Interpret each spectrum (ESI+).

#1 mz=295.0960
107.049  2 <C7H7O+>, 145.065  1, 173.059  1, 179.085  1, 197.096  1, 207.080  2 <C15H11O+>, 210.067  1, 211.075  1, 221.096  13 <C16H13O+>, 222.098  1, 223.075  1, 225.091  10 <C15H13O2+>, 226.093  1, 231.079  1, 239.106  1, 249.091  21 <C17H13O2+>, 250.094  1, 253.086  8 <C16H13O3+>, 254.089  1, 267.101  45 <C17H15O3+>, 268.104  3, 271.097  1, 277.085  8 <C18H13O3+>, 278.090  1, 295.096  100 <C18H15O4+ precursor>
Assignment: Ion formula C18H15O4+; adduct and structure open. Retention time: 203 s.

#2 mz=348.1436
65.972  1, 70.066  2, 76.986  1, 84.081  7, 86.097  3, 131.061  2, 221.096  4 <C16H13O+>, 225.091  4 <C15H13O2+>, 231.113  3, 249.091  12 <C17H13O2+>, 253.086  5 <C16H13O3+>, 267.101  30 <C17H15O3+>, 268.104  2, 277.086  3, 285.111  3, 295.096  100 <C18H15O4+>, 296.099  9, 313.107  11 <C18H17O5+>, 348.139  7
Assignment: Ion formula C18H22NO6+; adduct and structure open. Retention time: 204 s.

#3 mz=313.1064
95.050  1, 107.049  69 <C7H7O+>, 108.052  3, 119.049  1, 121.029  2, 123.044  2, 145.065  8 <C10H9O+>, 147.044  4 <C9H7O2+>, 149.060  1, 173.060  8 <C11H9O2+>, 203.085  1, 207.080  2, 211.075  1, 219.062  3, 219.084  3, 221.096  14 <C16H13O+>, 222.099  1, 225.090  8 <C15H13O2+>, 231.080  15 <C17H11O+>, 232.084  2, 239.106  3, 249.091  38 <C17H13O2+>, 250.094  3, 253.086  14 <C16H13O3+>, 254.089  1, 259.075  11 <C18H11O2+>, 260.081  3, 267.101  26 <C17H15O3+>, 268.105  2, 271.096  1, 277.086  61 <C18H13O3+>, 278.089  5, 295.096  100 <C18H15O4+>, 296.099  9, 298.095  2, 313.107  34 <C18H17O5+ precursor>
Assignment: Ion C18H17O5+, likely [M+H]+ of C18H16O5; structure open. Retention time: 205 s.

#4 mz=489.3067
69.071  4, 70.066  5 <C4H8N+>, 72.081  1, 84.081  3, 86.097  100 <C5H12N+>, 87.101  2, 116.071  43 <C5H10NO2+>, 120.081  48 <C8H10N+>, 121.085  1, 180.102  1, 199.181  1, 229.155  27 <C11H21N2O3+>, 233.165  72 <C14H21N2O+>, 234.168  4, 261.160  66 <C15H21N2O2+>, 262.162  6, 329.221  2, 374.245  5 <C21H32N3O3+>
Assignment: Ion C26H41N4O5+, likely [M+H]+ of C26H40N4O5; structure open. Likely class: Polypeptides. Retention time: 212 s.
Ranked candidates for C26H40N4O5 [M+H]+: CCC(C)C(N)C(=O)NC(Cc1ccccc1)C(=O)NC(C(=O)N1CCCC1C(=O)O)C(C)CC (in silico) 0.09; CCC(C)C(N)C(=O)NC(Cc1ccccc1)C(=O)NC(CC(C)C)C(=O)N1CCCC1C(=O)O (in silico) 0.03; CCC(C)C(NC(=O)C(Cc1ccccc1)NC(=O)C(N)CC(C)C)C(=O)N1CCCC1C(=O)O (in silico) 0.03; something else 0.85

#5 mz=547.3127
69.071  4, 70.066  10 <C4H8N+>, 72.082  4, 79.879  3, 84.081  7 <C5H10N+>, 86.097  40 <C5H12N+>, 110.071  18 <C5H8N3+>, 112.947  3, 116.071  32 <C5H10NO2+>, 117.102  3, 156.077  11 <C6H10N3O2+>, 160.113  6 <C11H14N+>, 178.086  100 <C10H12NO2+>, 178.122  63 <C11H16NO+>, 179.090  5, 229.155  17 <C11H21N2O3+>, 284.879  3, 291.170  41 <C16H23N2O3+>, 291.206  15 <C17H27N2O2+>, 292.174  5, 292.702  4, 319.165  41 <C17H23N2O4+>, 319.202  17 <C18H27N2O3+>, 320.168  4, 339.708  4, 374.928  4, 432.285  4 <C24H38N3O4+>, 455.725  4, 539.678  4, 545.588  4
Assignment: Ion C28H43N4O7+, likely [M+H]+ of C28H42N4O7; structure open. Retention time: 216 s.

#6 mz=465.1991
50.041  4, 54.944  4, 57.953  5, 70.066  17 <C4H8N+>, 84.081  17 <C5H10N+>, 86.097  16 <C5H12N+>, 110.071  10, 116.071  10 <C5H10NO2+>, 130.086  7 <C6H12NO2+>, 149.007  5 <C4H5O6+>, 189.993  6, 205.875  5, 448.343  7, 465.198  100 <C24H30N2NaO6+ precursor>
Assignment: Ion C24H30N2NaO6+, likely [M+Na]+ of C24H30N2O6; structure open. Likely class: Cinnamic acids and derivatives. This ion alone may not settle the call. Retention time: 217 s.

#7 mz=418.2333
64.006  4, 70.066  11 <C4H8N+>, 84.081  8 <C5H10N+>, 86.097  22 <C5H12N+>, 115.012  4, 116.070  5 <C5H10NO2+>, 140.071  100 <C7H10NO2+>, 148.075  7 <C9H10NO+>, 225.160  9 <C12H21N2O2+>, 335.798  5, 418.231  16 <C22H32N3O5+ precursor>
Assignment: Ion C22H32N3O5+, likely [M+H]+ of C22H31N3O5; structure open. Retention time: 218 s.
Ranked candidates for C22H31N3O5 [M+H]+: CCC(C)C(NC(=O)C1CCCN1C(C)=O)C(=O)NC(Cc1ccccc1)C(=O)O (in silico) 0.10; CC(=O)N1CCCC1C(=O)NC(CC(C)C)C(=O)NC(Cc1ccccc1)C(=O)O (in silico) 0.04; CC(=O)N1CCCC1C(=O)NC(Cc1ccccc1)C(=O)NC(CC(C)C)C(=O)O 0.03; something else 0.83

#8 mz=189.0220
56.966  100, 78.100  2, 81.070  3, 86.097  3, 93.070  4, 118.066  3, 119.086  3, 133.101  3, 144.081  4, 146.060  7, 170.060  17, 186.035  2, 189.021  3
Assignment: Not annotated. Retention time: 219 s.

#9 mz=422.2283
65.954  4, 70.066  15 <C4H8N+>, 74.061  12 <C3H8NO+>, 81.071  5 <C6H9+>, 84.081  12 <C5H10N+>, 86.097  55 <C5H12N+>, 98.061  12 <C5H8NO+>, 108.044  6 <C6H6NO+>, 112.137  5, 116.071  52 <C5H10NO2+>, 120.081  8 <C8H10N+>, 143.081  7 <C6H11N2O2+>, 158.798  4, 164.107  5 <C10H14NO+>, 166.086  9 <C9H12NO2+>, 183.026  5, 185.128  7 <C9H17N2O2+>, 211.144  22 <C11H19N2O2+>, 229.155  100 <C11H21N2O3+>, 230.159  6, 257.150  12 <C12H21N2O4+>, 279.170  6 <C15H23N2O3+>, 317.364  5, 319.795  5
Assignment: Ion C21H32N3O6+, likely [M+H]+ of C21H31N3O6; structure open. Likely class: Carboxylic acids and derivatives. Retention time: 219 s.

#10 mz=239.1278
55.055  4 <C4H7+>, 56.966  1, 67.055  2, 69.071  3, 83.086  4 <C6H11+>, 84.081  2, 89.042  1, 93.071  2, 94.066  1, 111.044  1, 111.081  2, 123.044  55 <C7H7O2+>, 137.060  3, 139.039  3, 140.098  1, 147.044  4, 149.060  7 <C9H9O2+>, 161.060  23 <C10H9O2+>, 161.096  2, 162.066  1, 163.075  1, 175.076  6 <C11H11O2+>, 175.124  2, 177.091  2, 193.122  2, 203.107  100 <C13H15O2+>, 204.111  6, 210.091  2, 221.117  19 <C13H17O3+>, 221.137  2
Assignment: Ion C13H19O4+, likely [M+H]+ of C13H18O4; structure open. Retention time: 221 s.
Ranked candidates for C13H18O4 [M+H]+: 7-(3,5-dihydroxyphenyl)heptanoic acid, O=C(O)CCCCCCc1cc(O)cc(O)c1 (in silico) 0.19; something else 0.81

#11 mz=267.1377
57.985  2, 69.071  2, 105.070  2, 107.049  100 <C7H7O+>, 108.053  2, 120.082  2, 121.065  7 <C8H9O+>, 133.065  37 <C9H9O+>, 145.064  3, 147.081  14 <C10H11O+>, 159.080  15 <C11H11O+>, 173.096  6 <C12H13O+>, 222.111  3, 225.122  3, 253.118  8, 267.138  25 <C18H19O2+ precursor>
Assignment: Ion formula C18H19O2+; adduct and structure open. Retention time: 222 s.

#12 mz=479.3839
54.919  4, 70.066  12 <C4H8N+>, 72.081  39 <C4H10N+>, 76.963  6, 84.081  14 <C5H10N+>, 86.097  6 <C5H12N+>, 89.108  7 <C4H13N2+>, 116.070  9 <C5H10NO2+>, 206.133  5, 365.213  6, 425.356  8, 443.363  13 <C28H47N2O2+>, 444.349  8 <C28H46NO3+>, 461.374  20 <C28H49N2O3+>, 462.355  7, 479.385  100 <C28H51N2O4+ precursor>
Assignment: Ion C28H51N2O4+, likely [M+H]+ of C28H50N2O4; structure open. Likely class: Steroids and steroid derivatives. Retention time: 222 s.
Ranked candidates for C28H50N2O4 [M+H]+: CC(CCC(=O)NCCCCN)C1CCC2C3C(O)C(O)C4CC(O)CCC4(C)C3CCC12C (in silico) 0.17; Putrescine-CA, CC(CCC(=O)NCCCCN)C1CCC2C3C(O)CC4CC(O)CCC4(C)C3CC(O)C12C 0.04; something else 0.79

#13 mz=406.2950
52.943  2, 70.066  3 <C4H8N+>, 81.071  5 <C6H9+>, 84.081  4 <C5H10N+>, 93.070  2 <C7H9+>, 95.086  5 <C7H11+>, 107.086  5 <C8H11+>, 116.071  3 <C5H10NO2+>, 119.086  4 <C9H11+>, 121.102  4 <C9H13+>, 133.101  3 <C10H13+>, 135.117  4 <C10H15+>, 147.117  4 <C11H15+>, 147.999  2, 149.133  3 <C11H17+>, 159.117  7 <C12H15+>, 165.083  3, 182.061  3 <C12H8NO+>, 197.131  4, 202.197  3, 211.150  2, 274.109  4, 300.112  3, 353.247  6 <C24H33O2+>, 360.292  3 <C23H38NO2+>, 388.285  38 <C24H38NO3+>, 389.288  4, 406.296  100 <C24H40NO4+ precursor>
Assignment: Ion formula C24H40NO4+; adduct and structure open. Retention time: 222 s.

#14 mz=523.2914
70.066  100 <C4H8N+>, 84.081  5 <C5H10N+>, 86.097  14 <C5H12N+>, 116.070  3, 120.081  25 <C8H10N+>, 230.204  3, 233.164  8 <C14H21N2O+>, 263.139  84 <C14H19N2O3+>, 264.143  6, 275.121  3, 294.199  2, 314.824  2
Assignment: Ion formula C29H39N4O5+; adduct and structure open. Retention time: 224 s.

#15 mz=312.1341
52.941  2, 67.055  4 <C5H7+>, 70.066  5 <C4H8N+>, 70.902  3, 81.070  3, 82.066  3, 84.081  8 <C5H10N+>, 108.045  7 <C6H6NO+>, 125.096  4, 130.085  4, 146.060  7 <C9H8NO+>, 156.081  34 <C11H10N+>, 157.061  4 <C6H9N2O3+>, 159.116  3, 174.824  3, 188.070  25 <C11H10NO2+>, 194.096  4 <C14H12N+>, 222.091  4 <C15H12NO+>, 251.118  3, 266.129  5 <C16H16N3O+>, 269.128  4 <C16H17N2O2+>, 293.226  5, 295.108  92 <C17H15N2O3+>, 296.112  5, 312.134  100 <C17H18N3O3+ precursor>
Assignment: Ion C17H18N3O3+, likely [M+H]+ of C17H17N3O3; structure open. Retention time: 226 s.

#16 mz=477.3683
60.071  5, 70.066  4 <C4H8N+>, 72.081  35 <C4H10N+>, 80.088  5, 84.045  5 <C4H6NO+>, 84.081  5 <C5H10N+>, 86.097  13 <C5H12N+>, 116.071  16 <C5H10NO2+>, 120.081  27 <C8H10N+>, 126.090  6, 187.143  6, 215.141  5, 263.139  7 <C14H19N2O3+>, 305.085  5, 405.244  16, 459.359  17 <C28H47N2O3+>, 460.344  16 <C28H46NO4+>, 477.368  100 <C28H49N2O4+ precursor>
Assignment: Ion formula C28H49N2O4+; adduct and structure open. Likely class: Steroids and steroid derivatives. Retention time: 227 s.
Ranked candidates for C28H48N2O4 [M+H]+: CC(CCC(=O)NCCCCN)C1CCC2C3C(O)CC4CC(O)CCC4(C)C3CC(=O)C12C (in silico) 0.09; CC(CCC(=O)NCCCCN)C1CCC2C3C(=O)C(O)C4CC(O)CCC4(C)C3CCC12C (in silico) 0.03; something else 0.88

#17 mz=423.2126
70.066  11 <C4H8N+>, 80.106  5, 84.081  11 <C5H10N+>, 86.097  12 <C5H12N+>, 106.991  6, 119.073  7, 120.081  17 <C8H10N+>, 130.086  9 <C6H12NO2+>, 227.872  6, 264.123  100 <C14H18NO4+>, 273.767  6, 305.223  8 <C18H29N2O2+>, 323.236  8, 341.246  7, 351.231  10, 369.241  11
Assignment: Ion C21H31N2O7+, likely [M+H]+ of C21H30N2O7; structure open. Likely class: Carboxylic acids and derivatives. Retention time: 228 s.
Ranked candidates for C21H30N2O7 [M+H]+: CC(C)CC(NC(=O)C(Cc1ccccc1)NC(CCCC(=O)O)C(=O)O)C(=O)O (in silico) 0.10; CCC(C)C(NC(=O)C(Cc1ccccc1)NC(CCCC(=O)O)C(=O)O)C(=O)O (in silico) 0.04; something else 0.86

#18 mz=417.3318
55.055  3 <C4H7+>, 67.055  3 <C5H7+>, 70.066  11 <C4H8N+>, 72.081  48 <C4H10N+>, 73.065  8 <C4H9O+>, 81.070  11 <C6H9+>, 83.085  3 <C6H11+>, 84.081  4 <C5H10N+>, 86.097  3 <C5H12N+>, 93.070  6 <C7H9+>, 95.086  10 <C7H11+>, 98.060  6 <C5H8NO+>, 107.085  5 <C8H11+>, 107.888  4, 111.081  4 <C7H11O+>, 133.101  4 <C10H13+>, 159.117  4 <C12H15+>, 173.135  4, 195.098  6 <C6H15N2O5+>, 199.888  4, 228.159  10 <C12H22NO3+>, 242.174  9, 245.186  4 <C12H25N2O3+>, 249.101  4, 265.216  5, 301.212  4 <C15H29N2O4+>, 319.222  13 <C15H31N2O5+>, 321.262  4, 363.302  6 <C22H39N2O2+>, 364.284  7 <C22H38NO3+>, 381.311  14 <C22H41N2O3+>, 382.295  6 <C22H40NO4+>, 399.320  11, 400.305  7 <C22H42NO5+>, 417.331  100 <C22H45N2O5+ precursor>
Assignment: Ion formula C22H45N2O5+; adduct and structure open. Retention time: 230 s.

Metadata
Organism or sample type: Rattus norvegicus
Instrument: Q Exactive
Material: feces
Extract: methanol-water methanol-water (1:1)
Time: time point 1
Latitude and longitude as deposited: 42.06 N, 87.67 W
Method: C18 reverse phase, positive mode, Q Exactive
Treatment: prebiotic diet (GOS and polydextrose)
Strain: Sprague Dawley
Dataset: ONR Primary - Stool and Plasma
